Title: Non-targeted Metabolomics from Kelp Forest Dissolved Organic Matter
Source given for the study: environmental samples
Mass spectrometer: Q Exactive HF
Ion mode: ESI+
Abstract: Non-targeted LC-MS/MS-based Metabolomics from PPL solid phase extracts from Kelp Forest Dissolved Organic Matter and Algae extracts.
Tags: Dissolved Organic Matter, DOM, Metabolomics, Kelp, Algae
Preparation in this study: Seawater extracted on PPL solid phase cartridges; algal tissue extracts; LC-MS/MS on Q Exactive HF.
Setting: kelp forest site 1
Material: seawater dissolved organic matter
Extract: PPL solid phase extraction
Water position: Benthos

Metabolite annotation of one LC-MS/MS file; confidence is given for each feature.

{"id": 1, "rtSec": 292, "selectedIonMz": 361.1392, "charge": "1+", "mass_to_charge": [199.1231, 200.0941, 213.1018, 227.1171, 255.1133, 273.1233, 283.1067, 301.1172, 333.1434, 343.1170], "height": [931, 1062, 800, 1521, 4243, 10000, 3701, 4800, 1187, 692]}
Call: Likely formula C18H20N2O6 ([M+H]+, ion C18H21N2O6+). Confidence 0.92.
Ranked candidates for C18H20N2O6 [M+H]+: CC1=C(CCC(=O)O)C(=Cc2[nH]c(C=O)c(C)c2CCC(=O)O)NC1=O (in silico) (9%) | Cc1c(-c2[nH]c(C=O)c(CCC(=O)O)c2C)[nH]c(C=O)c1CCC(=O)O (in silico) (3%) | Cc1c(C=O)[nH]c(-c2[nH]c(C=O)c(C)c2CCC(=O)O)c1CCC(=O)O (in silico) (3%) | none of these (85%)
Peak assignments: 199.1231: C13H15N2+ | 200.0941: C12H12N2O+• | 213.1018: C13H13N2O+ | 255.1133: C15H15N2O2+ | 273.1233: C15H17N2O3+

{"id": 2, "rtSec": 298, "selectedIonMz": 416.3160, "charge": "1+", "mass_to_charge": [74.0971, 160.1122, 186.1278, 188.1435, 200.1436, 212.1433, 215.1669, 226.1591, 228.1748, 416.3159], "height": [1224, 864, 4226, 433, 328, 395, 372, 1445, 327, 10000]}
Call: The ion is C26H42NO3+. Confidence 0.99.
Peak assignments: 74.0971: C4H12N+ | 160.1122: C11H14N+ | 186.1278: C13H16N+ | 188.1435: C13H18N+ | 200.1436: C14H18N+ | 212.1433: C15H18N+ | 226.1591: C16H20N+ | 228.1748: C16H22N+ | 416.3159: C26H42NO3+ (precursor)

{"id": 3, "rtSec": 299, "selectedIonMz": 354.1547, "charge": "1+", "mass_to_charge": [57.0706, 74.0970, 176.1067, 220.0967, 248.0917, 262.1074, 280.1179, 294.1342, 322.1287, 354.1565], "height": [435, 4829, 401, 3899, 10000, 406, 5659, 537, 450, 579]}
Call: Likely formula C17H23NO7 ([M+H]+, ion C17H24NO7+). Confidence 0.86.
Peak assignments: 57.0706: C4H9+ | 74.0970: C4H12N+ | 176.1067: C11H14NO+ | 220.0967: C12H14NO3+ | 248.0917: C13H14NO4+ | 262.1074: C14H16NO4+ | 280.1179: C14H18NO5+ | 294.1342: C15H20NO5+ | 322.1287: C16H20NO6+ | 354.1565: C17H24NO7+ (precursor)

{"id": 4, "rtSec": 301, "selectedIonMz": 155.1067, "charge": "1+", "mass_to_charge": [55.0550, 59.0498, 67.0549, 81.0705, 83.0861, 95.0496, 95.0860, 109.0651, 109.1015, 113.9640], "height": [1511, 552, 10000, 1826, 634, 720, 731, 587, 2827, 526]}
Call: Likely formula C9H14O2 ([M+H]+, ion C9H15O2+). Confidence 0.91.
Peak assignments: 55.0550: C4H7+ | 59.0498: C3H7O+ | 67.0549: C5H7+ | 81.0705: C6H9+ | 83.0861: C6H11+ | 95.0496: C6H7O+ | 95.0860: C7H11+ | 109.0651: C7H9O+ | 109.1015: C8H13+

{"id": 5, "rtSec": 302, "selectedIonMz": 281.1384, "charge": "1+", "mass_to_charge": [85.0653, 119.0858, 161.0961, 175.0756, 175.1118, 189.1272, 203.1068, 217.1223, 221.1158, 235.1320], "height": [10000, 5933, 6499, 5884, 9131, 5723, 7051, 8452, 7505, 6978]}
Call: No annotation.

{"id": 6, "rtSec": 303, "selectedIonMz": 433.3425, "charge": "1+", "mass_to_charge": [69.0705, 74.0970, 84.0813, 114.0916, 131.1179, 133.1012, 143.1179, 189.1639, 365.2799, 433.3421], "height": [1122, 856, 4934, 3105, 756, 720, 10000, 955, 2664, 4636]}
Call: The ion is C26H45N2O3+. Confidence 0.97.
Peak assignments: 69.0705: C5H9+ | 74.0970: C4H12N+ | 84.0813: C5H10N+ | 114.0916: C6H12NO+ | 131.1179: C6H15N2O+ | 133.1012: C10H13+ | 143.1179: C7H15N2O+ | 189.1639: C14H21+ | 365.2799: C21H37N2O3+ | 433.3421: C26H45N2O3+ (precursor)

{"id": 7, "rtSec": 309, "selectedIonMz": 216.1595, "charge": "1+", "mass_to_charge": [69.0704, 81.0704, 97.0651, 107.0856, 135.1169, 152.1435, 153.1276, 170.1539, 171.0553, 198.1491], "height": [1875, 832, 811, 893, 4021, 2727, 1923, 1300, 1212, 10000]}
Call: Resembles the [M+H]+ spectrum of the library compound (CCCC(C)CC(CN)CC(=O)O, m/z 188.1645); the precursor differs by +CO. That gives C11H21NO3 ([M+H]+). Treat the relationship as a lead only.
Peak assignments: 69.0704: C5H9+ | 81.0704: C6H9+ | 97.0651: C6H9O+ | 107.0856: C8H11+ | 135.1169: C10H15+ | 152.1435: C10H18N+ | 153.1276: C10H17O+ | 170.1539: C10H20NO+ | 198.1491: C11H20NO2+

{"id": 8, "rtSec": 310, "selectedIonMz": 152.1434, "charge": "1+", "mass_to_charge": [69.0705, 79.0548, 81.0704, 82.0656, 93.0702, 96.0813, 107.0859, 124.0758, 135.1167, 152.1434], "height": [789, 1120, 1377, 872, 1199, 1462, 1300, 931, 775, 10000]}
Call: The ion is C10H18N+. Confidence 1.00.
Peak assignments: 69.0705: C5H9+ | 79.0548: C6H7+ | 81.0704: C6H9+ | 82.0656: C5H8N+ | 93.0702: C7H9+ | 96.0813: C6H10N+ | 107.0859: C8H11+ | 135.1167: C10H15+ | 152.1434: C10H18N+ (precursor)

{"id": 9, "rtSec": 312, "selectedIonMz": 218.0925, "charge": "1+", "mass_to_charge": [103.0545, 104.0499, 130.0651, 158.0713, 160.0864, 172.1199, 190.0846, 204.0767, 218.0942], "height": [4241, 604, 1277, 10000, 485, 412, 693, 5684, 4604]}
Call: Likely formula C11H11N3O2 ([M+H]+, ion C11H12N3O2+). Likely class: Diazanaphthalenes. Confidence 0.95.
Ranked candidates for C11H11N3O2 [M+H]+: COC(=O)c1nnc2cc(C)c(C)cc2n1 (in silico) (14%) | none of these (86%)
Peak assignments: 103.0545: C8H7+ | 104.0499: C7H6N+ | 130.0651: C9H8N+ | 158.0713: C9H8N3+ | 160.0864: C9H10N3+ | 204.0767: C10H10N3O2+ | 218.0942: C11H12N3O2+ (precursor)

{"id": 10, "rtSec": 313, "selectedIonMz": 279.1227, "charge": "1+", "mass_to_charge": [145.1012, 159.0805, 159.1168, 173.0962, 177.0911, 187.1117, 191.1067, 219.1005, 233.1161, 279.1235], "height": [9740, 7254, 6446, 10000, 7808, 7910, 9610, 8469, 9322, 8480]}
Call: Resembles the [M+H]+ spectrum of a known compound (CC(C(=O)O)=C1CCC2(C)CCC(=O)C(C)C2C1=O, m/z 265.1434); the precursor differs by +O -H2. So [M+H]+ of C15H18O5. The link is tentative.
Peak assignments: 145.1012: C11H13+ | 159.0805: C11H11O+ | 159.1168: C12H15+ | 173.0962: C12H13O+ | 177.0911: C11H13O2+ | 187.1117: C13H15O+ | 191.1067: C12H15O2+ | 279.1235: C15H19O5+ (precursor)

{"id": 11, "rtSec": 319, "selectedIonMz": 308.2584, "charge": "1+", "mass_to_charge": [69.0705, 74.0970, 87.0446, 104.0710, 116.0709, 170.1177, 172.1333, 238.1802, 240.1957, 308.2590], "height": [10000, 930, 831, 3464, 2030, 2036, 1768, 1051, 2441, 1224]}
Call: The ion is C19H34NO2+. Confidence 1.00.
Peak assignments: 69.0705: C5H9+ | 74.0970: C4H12N+ | 87.0446: C4H7O2+ | 104.0710: C4H10NO2+ | 116.0709: C5H10NO2+ | 170.1177: C9H16NO2+ | 172.1333: C9H18NO2+ | 238.1802: C14H24NO2+ | 240.1957: C14H26NO2+ | 308.2590: C19H34NO2+ (precursor)

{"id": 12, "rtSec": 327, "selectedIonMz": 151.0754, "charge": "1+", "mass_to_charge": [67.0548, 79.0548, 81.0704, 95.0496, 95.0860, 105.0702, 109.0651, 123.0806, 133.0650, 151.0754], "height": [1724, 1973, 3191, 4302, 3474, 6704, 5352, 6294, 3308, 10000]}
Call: The ion is C9H11O2+. Confidence 1.00.
Peak assignments: 67.0548: C5H7+ | 79.0548: C6H7+ | 81.0704: C6H9+ | 95.0496: C6H7O+ | 95.0860: C7H11+ | 105.0702: C8H9+ | 109.0651: C7H9O+ | 123.0806: C8H11O+ | 133.0650: C9H9O+ | 151.0754: C9H11O2+ (precursor)

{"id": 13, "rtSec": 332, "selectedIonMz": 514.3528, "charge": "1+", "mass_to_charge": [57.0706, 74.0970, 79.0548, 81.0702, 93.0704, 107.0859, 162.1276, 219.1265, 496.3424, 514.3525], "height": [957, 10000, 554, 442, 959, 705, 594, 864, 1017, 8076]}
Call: The ion is C31H48NO5+. Confidence 0.97.
Peak assignments: 57.0706: C4H9+ | 74.0970: C4H12N+ | 79.0548: C6H7+ | 81.0702: C6H9+ | 93.0704: C7H9+ | 107.0859: C8H11+ | 162.1276: C11H16N+ | 496.3424: C31H46NO4+ | 514.3525: C31H48NO5+ (precursor)

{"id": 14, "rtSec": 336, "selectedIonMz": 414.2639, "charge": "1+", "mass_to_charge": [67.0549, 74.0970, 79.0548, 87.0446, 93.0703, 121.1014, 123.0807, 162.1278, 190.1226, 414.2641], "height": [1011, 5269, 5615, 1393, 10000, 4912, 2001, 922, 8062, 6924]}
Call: Tentative composition C25H36NO4+. Confidence 0.79.
Peak assignments: 67.0549: C5H7+ | 74.0970: C4H12N+ | 79.0548: C6H7+ | 87.0446: C4H7O2+ | 93.0703: C7H9+ | 121.1014: C9H13+ | 123.0807: C8H11O+ | 162.1278: C11H16N+ | 190.1226: C12H16NO+ | 414.2641: C25H36NO4+ (precursor)

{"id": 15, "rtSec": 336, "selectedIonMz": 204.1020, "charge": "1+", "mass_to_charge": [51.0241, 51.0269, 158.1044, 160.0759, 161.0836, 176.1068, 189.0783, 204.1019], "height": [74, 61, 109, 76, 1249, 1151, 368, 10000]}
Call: The ion is C12H14NO2+. Confidence 1.00.
Peak assignments: 160.0759: C10H10NO+ | 161.0836: C10H11NO+• | 176.1068: C11H14NO+ | 189.0783: C11H11NO2+• | 204.1019: C12H14NO2+ (precursor)

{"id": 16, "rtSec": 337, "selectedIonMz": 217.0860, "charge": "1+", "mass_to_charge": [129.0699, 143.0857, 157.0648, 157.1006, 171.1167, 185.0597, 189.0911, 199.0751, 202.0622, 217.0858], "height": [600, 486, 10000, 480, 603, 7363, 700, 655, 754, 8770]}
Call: Likely formula C13H12O3 ([M+H]+, ion C13H13O3+). Confidence 0.94.
Peak assignments: 129.0699: C10H9+ | 143.0857: C11H11+ | 157.0648: C11H9O+ | 185.0597: C12H9O2+ | 189.0911: C12H13O2+ | 199.0751: C13H11O2+ | 217.0858: C13H13O3+ (precursor)

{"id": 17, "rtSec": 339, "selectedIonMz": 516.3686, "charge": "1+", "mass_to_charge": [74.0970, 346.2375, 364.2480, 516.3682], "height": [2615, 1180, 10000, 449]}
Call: Tentative composition C31H50NO5+. Confidence 0.64.
Peak assignments: 74.0970: C4H12N+ | 346.2375: C21H32NO3+ | 364.2480: C21H34NO4+ | 516.3682: C31H50NO5+ (precursor)

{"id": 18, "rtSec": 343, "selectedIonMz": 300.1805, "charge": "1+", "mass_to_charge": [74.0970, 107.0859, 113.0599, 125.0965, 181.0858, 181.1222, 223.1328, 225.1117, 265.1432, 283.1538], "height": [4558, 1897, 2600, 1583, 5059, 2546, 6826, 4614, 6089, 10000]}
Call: The ion is C15H26NO5+. Confidence 1.00.
Peak assignments: 107.0859: C8H11+ | 113.0599: C6H9O2+ | 125.0965: C8H13O+ | 181.0858: C10H13O3+ | 181.1222: C11H17O2+ | 223.1328: C13H19O3+ | 225.1117: C12H17O4+ | 265.1432: C15H21O4+ | 283.1538: C15H23O5+

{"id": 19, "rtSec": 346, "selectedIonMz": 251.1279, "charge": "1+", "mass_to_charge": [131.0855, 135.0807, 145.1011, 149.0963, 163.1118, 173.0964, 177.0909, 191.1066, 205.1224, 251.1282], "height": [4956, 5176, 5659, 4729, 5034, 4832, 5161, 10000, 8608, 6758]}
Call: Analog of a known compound (CC(C(=O)O)=C1CCC2(C)CCC(=O)C(C)C2C1=O); mass difference -14.0157, -CH2. Likely C14H18O4, observed as [M+H]+. Treat the relationship as a lead only.
Peak assignments: 131.0855: C10H11+ | 135.0807: C9H11O+ | 145.1011: C11H13+ | 149.0963: C10H13O+ | 163.1118: C11H15O+ | 173.0964: C12H13O+ | 177.0909: C11H13O2+ | 191.1066: C12H15O2+ | 205.1224: C13H17O2+ | 251.1282: C14H19O4+ (precursor)

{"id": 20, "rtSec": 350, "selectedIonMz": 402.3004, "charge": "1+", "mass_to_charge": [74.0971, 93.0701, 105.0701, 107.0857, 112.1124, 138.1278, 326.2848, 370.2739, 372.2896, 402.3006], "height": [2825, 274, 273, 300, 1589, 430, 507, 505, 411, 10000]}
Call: The ion is C25H40NO3+. Confidence 0.99.
Peak assignments: 74.0971: C4H12N+ | 93.0701: C7H9+ | 105.0701: C8H9+ | 107.0857: C8H11+ | 112.1124: C7H14N+ | 138.1278: C9H16N+ | 326.2848: C23H36N+ | 370.2739: C24H36NO2+ | 372.2896: C24H38NO2+ | 402.3006: C25H40NO3+ (precursor)

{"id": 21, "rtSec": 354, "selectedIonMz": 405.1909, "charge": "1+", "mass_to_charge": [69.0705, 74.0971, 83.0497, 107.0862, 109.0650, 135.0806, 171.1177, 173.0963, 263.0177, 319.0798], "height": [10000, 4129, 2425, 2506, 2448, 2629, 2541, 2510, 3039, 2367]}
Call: Likely formula C22H28O7 ([M+H]+, ion C22H29O7+). Confidence 0.91.
Peak assignments: 69.0705: C5H9+ | 83.0497: C5H7O+ | 107.0862: C8H11+ | 109.0650: C7H9O+ | 135.0806: C9H11O+ | 171.1177: C13H15+ | 173.0963: C12H13O+

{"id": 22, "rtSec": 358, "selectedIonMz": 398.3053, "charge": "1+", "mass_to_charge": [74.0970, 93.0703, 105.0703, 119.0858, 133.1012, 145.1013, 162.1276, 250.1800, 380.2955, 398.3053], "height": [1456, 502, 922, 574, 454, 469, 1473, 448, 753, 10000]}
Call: The ion is C26H40NO2+. Confidence 0.99.
Peak assignments: 74.0970: C4H12N+ | 93.0703: C7H9+ | 105.0703: C8H9+ | 119.0858: C9H11+ | 133.1012: C10H13+ | 145.1013: C11H13+ | 162.1276: C11H16N+ | 250.1800: C15H24NO2+ | 380.2955: C26H38NO+ | 398.3053: C26H40NO2+ (precursor)

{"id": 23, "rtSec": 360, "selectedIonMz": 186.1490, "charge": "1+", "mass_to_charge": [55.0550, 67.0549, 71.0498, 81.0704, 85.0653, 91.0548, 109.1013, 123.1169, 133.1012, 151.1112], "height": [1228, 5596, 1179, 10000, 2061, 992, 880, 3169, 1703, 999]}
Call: The ion is C10H20NO2+. Confidence 1.00.
Peak assignments: 55.0550: C4H7+ | 67.0549: C5H7+ | 71.0498: C4H7O+ | 81.0704: C6H9+ | 85.0653: C5H9O+ | 91.0548: C7H7+ | 109.1013: C8H13+ | 123.1169: C9H15+ | 133.1012: C10H13+ | 151.1112: C10H15O+

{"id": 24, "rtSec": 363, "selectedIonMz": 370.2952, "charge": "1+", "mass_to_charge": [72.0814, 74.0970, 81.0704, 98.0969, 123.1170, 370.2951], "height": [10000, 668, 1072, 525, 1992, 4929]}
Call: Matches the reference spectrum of Methyl 1,2,2,6,6-pentamethyl-4-piperidinyl sebacate. Formula C21H39NO4, ion [M+H]+, structure COC(=O)CCCCCCCCC(=O)OC1CC(C)(C)N(C)C(C)(C)C1.
Peak assignments: 72.0814: C4H10N+ | 81.0704: C6H9+ | 98.0969: C6H12N+ | 123.1170: C9H15+ | 370.2951: C21H40NO4+ (precursor)

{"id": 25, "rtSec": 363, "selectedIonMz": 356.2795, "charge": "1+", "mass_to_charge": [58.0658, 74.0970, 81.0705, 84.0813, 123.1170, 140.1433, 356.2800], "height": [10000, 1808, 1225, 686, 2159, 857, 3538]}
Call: Likely formula C20H37NO4 ([M+H]+, ion C20H38NO4+). Likely class: Fatty Acyls. Confidence 0.99.
Ranked candidates for C20H37NO4 [M+H]+: COC(=O)CCCCCCCCC(=O)OC1CC(C)(C)NC(C)(C)C1 (in silico) (11%) | CCC(C)(CC(C)(C)C(=O)OC)C(=O)OC1CC(C)(C)NC(C)(C)C1 (3%) | none of these (86%)
Peak assignments: 58.0658: C3H8N+ | 74.0970: C4H12N+ | 81.0705: C6H9+ | 84.0813: C5H10N+ | 123.1170: C9H15+ | 140.1433: C9H18N+ | 356.2800: C20H38NO4+ (precursor)

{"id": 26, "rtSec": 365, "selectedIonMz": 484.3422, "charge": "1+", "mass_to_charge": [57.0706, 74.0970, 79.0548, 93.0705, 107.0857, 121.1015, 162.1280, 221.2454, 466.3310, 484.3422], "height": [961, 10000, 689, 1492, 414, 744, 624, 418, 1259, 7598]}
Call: Tentative composition C30H46NO4+. Confidence 0.86.
Peak assignments: 57.0706: C4H9+ | 74.0970: C4H12N+ | 79.0548: C6H7+ | 93.0705: C7H9+ | 107.0857: C8H11+ | 121.1015: C9H13+ | 162.1280: C11H16N+ | 484.3422: C30H46NO4+ (precursor)

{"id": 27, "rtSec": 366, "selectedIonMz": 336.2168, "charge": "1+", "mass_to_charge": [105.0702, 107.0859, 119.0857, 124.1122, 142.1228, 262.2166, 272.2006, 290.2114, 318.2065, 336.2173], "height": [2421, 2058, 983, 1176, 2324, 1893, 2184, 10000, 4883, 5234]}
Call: The ion is C19H30NO4+. Confidence 1.00.
Peak assignments: 105.0702: C8H9+ | 107.0859: C8H11+ | 119.0857: C9H11+ | 124.1122: C8H14N+ | 142.1228: C8H16NO+ | 262.2166: C17H28NO+ | 272.2006: C18H26NO+ | 290.2114: C18H28NO2+ | 318.2065: C19H28NO3+ | 336.2173: C19H30NO4+ (precursor)

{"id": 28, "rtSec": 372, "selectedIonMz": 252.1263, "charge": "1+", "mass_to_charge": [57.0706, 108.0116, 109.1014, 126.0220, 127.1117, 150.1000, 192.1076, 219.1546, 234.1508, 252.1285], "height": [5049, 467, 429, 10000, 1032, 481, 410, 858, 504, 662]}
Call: Likely formula C10H21NO4S ([M+H]+, ion C10H22NO4S+). Likely class: Fatty Acyls. Confidence 0.97.
Peak assignments: 57.0706: C4H9+ | 108.0116: C2H6NO2S+ | 109.1014: C8H13+ | 126.0220: C2H8NO3S+ | 127.1117: C8H15O+ | 252.1285: C10H22NO4S+ (precursor)

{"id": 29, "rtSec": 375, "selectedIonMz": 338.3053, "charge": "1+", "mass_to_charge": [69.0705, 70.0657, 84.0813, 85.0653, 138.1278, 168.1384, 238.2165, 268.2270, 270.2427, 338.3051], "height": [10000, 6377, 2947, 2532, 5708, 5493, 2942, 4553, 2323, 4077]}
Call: The ion is C21H40NO2+. Confidence 0.92.
Peak assignments: 69.0705: C5H9+ | 70.0657: C4H8N+ | 84.0813: C5H10N+ | 85.0653: C5H9O+ | 138.1278: C9H16N+ | 168.1384: C10H18NO+ | 238.2165: C15H28NO+ | 268.2270: C16H30NO2+ | 270.2427: C16H32NO2+ | 338.3051: C21H40NO2+ (precursor)

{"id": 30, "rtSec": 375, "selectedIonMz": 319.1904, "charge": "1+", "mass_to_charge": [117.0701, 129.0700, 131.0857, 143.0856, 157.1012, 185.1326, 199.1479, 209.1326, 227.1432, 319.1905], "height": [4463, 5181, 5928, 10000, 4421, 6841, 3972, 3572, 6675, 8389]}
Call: The ion is C19H27O4+. Confidence 1.00.
Peak assignments: 117.0701: C9H9+ | 129.0700: C10H9+ | 131.0857: C10H11+ | 143.0856: C11H11+ | 157.1012: C12H13+ | 185.1326: C14H17+ | 199.1479: C15H19+ | 209.1326: C16H17+ | 227.1432: C16H19O+ | 319.1905: C19H27O4+ (precursor)

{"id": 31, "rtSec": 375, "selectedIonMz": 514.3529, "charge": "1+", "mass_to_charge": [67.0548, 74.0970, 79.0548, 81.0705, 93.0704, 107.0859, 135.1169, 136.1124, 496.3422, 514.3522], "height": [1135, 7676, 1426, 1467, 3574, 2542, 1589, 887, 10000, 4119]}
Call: The ion is C31H48NO5+. Confidence 0.97.
Peak assignments: 67.0548: C5H7+ | 74.0970: C4H12N+ | 79.0548: C6H7+ | 81.0705: C6H9+ | 93.0704: C7H9+ | 107.0859: C8H11+ | 135.1169: C10H15+ | 136.1124: C9H14N+ | 496.3422: C31H46NO4+ | 514.3522: C31H48NO5+ (precursor)

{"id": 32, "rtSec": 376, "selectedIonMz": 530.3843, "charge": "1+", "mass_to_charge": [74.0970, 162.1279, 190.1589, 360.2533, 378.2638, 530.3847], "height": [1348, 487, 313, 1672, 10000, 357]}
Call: Tentative composition C32H52NO5+. Confidence 0.80.
Peak assignments: 74.0970: C4H12N+ | 162.1279: C11H16N+ | 360.2533: C22H34NO3+ | 378.2638: C22H36NO4+ | 530.3847: C32H52NO5+ (precursor)

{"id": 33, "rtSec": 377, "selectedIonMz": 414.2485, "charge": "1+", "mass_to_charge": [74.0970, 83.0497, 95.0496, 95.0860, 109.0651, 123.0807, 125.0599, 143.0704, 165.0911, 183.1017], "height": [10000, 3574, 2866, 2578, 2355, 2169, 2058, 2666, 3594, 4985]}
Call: The ion is C21H36NO7+. Confidence 0.99.
Peak assignments: 74.0970: C4H12N+ | 83.0497: C5H7O+ | 95.0496: C6H7O+ | 95.0860: C7H11+ | 109.0651: C7H9O+ | 123.0807: C8H11O+ | 125.0599: C7H9O2+ | 143.0704: C7H11O3+ | 165.0911: C10H13O2+ | 183.1017: C10H15O3+

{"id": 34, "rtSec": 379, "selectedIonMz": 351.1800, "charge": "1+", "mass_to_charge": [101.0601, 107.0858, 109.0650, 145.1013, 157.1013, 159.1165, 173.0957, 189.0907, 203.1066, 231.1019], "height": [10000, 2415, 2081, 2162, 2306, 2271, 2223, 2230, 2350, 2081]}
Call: The ion is C19H27O6+. Confidence 0.98.
Peak assignments: 101.0601: C5H9O2+ | 107.0858: C8H11+ | 109.0650: C7H9O+ | 145.1013: C11H13+ | 157.1013: C12H13+ | 159.1165: C12H15+ | 173.0957: C12H13O+ | 189.0907: C12H13O2+ | 203.1066: C13H15O2+ | 231.1019: C14H15O3+

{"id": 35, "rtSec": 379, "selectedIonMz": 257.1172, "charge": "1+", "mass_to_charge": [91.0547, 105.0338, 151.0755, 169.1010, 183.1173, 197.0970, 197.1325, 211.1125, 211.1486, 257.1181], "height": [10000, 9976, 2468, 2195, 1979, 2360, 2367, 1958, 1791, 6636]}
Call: The ion is C16H17O3+. Confidence 1.00.
Peak assignments: 91.0547: C7H7+ | 105.0338: C7H5O+ | 151.0755: C9H11O2+ | 169.1010: C13H13+ | 183.1173: C14H15+ | 197.0970: C14H13O+ | 211.1125: C15H15O+ | 257.1181: C16H17O3+ (precursor)

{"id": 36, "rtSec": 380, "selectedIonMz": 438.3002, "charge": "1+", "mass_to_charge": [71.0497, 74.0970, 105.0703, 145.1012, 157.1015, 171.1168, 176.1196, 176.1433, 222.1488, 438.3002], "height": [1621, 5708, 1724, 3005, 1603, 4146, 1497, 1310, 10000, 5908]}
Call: The ion is C28H40NO3+. Confidence 0.96.
Peak assignments: 71.0497: C4H7O+ | 74.0970: C4H12N+ | 105.0703: C8H9+ | 145.1012: C11H13+ | 157.1015: C12H13+ | 171.1168: C13H15+ | 176.1196: C12H16O+• | 176.1433: C12H18N+ | 222.1488: C13H20NO2+ | 438.3002: C28H40NO3+ (precursor)

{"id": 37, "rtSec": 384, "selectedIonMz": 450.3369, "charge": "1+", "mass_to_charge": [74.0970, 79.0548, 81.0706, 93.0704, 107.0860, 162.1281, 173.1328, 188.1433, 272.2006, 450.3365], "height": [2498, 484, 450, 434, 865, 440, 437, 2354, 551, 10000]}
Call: Level 4: C30H44NO2+.
Peak assignments: 74.0970: C4H12N+ | 79.0548: C6H7+ | 81.0706: C6H9+ | 93.0704: C7H9+ | 107.0860: C8H11+ | 162.1281: C11H16N+ | 173.1328: C13H17+ | 188.1433: C13H18N+ | 272.2006: C18H26NO+ | 450.3365: C30H44NO2+ (precursor)

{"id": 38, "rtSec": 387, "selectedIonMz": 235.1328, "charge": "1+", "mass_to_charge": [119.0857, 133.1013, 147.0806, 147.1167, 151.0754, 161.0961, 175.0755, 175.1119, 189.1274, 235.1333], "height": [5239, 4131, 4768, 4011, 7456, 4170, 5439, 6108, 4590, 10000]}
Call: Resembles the [M+H]+ spectrum of Eremofortin B (C=C(C)C1CC2(C)C(=CC1=O)C1OC1C(O)C2C, m/z 249.1485); the precursor differs by -CH2. Likely C14H18O3, observed as [M+H]+. The scaffold is a hypothesis.
Peak assignments: 119.0857: C9H11+ | 133.1013: C10H13+ | 147.0806: C10H11O+ | 147.1167: C11H15+ | 151.0754: C9H11O2+ | 161.0961: C11H13O+ | 175.0755: C11H11O2+ | 175.1119: C12H15O+ | 189.1274: C13H17O+ | 235.1333: C14H19O3+ (precursor)
